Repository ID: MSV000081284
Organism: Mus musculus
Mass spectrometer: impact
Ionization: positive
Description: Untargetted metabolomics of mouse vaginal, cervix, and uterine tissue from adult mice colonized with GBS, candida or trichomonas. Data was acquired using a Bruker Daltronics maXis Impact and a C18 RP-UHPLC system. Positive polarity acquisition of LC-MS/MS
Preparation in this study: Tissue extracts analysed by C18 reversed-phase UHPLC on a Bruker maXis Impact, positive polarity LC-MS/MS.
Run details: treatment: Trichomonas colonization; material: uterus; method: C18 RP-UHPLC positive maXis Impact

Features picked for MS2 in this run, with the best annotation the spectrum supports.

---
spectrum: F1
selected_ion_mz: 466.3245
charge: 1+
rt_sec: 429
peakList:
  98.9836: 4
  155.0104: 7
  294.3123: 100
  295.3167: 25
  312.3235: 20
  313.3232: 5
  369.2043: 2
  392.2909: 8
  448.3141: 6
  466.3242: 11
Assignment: Likely formula C23H48NO6P ([M+H]+, ion C23H49NO6P+). Likely class: Glycerophospholipids. Confidence 0.98.
Assigned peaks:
466.3242 precursor
448.3141 C23H47NO5P+ loss of H2O
392.2909 C20H43NO4P+ loss of C3H6O2
312.3235 C20H42NO+
294.3123 C20H40N+
Possible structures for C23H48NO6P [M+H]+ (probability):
CCCCCCCCC=CCCCCCCCCNCCOP(=O)(O)OCC(O)CO (in silico) 9%
none of these 91%

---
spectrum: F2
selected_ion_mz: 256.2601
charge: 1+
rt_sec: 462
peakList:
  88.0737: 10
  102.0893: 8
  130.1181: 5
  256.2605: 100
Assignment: Likely formula C16H33NO ([M+H]+, ion C16H34NO+). Likely class: Fatty Acyls. Confidence 0.99.
Assigned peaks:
256.2605 precursor
102.0893 C5H12NO+
88.0737 C4H10NO+
Possible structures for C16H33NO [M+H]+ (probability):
Palmitamide, CCCCCCCCCCCCCCCC(N)=O 10%
N-ethyltetradecanamide, CCCCCCCCCCCCCC(=O)NCC 5%
N-methylpentadecanamide, CCCCCCCCCCCCCCC(=O)NC 5%
none of these 80%

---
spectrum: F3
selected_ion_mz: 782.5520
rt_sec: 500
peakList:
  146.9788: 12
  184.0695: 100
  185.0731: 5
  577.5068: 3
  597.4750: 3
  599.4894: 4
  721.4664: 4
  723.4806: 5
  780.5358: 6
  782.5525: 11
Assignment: Unassigned.

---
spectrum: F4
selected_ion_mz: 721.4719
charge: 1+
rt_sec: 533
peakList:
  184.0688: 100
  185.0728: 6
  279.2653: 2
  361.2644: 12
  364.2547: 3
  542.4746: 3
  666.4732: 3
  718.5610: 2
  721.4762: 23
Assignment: Composition C39H71NaO8P+; not identified further. This ion alone may not settle the call. Confidence 0.95.
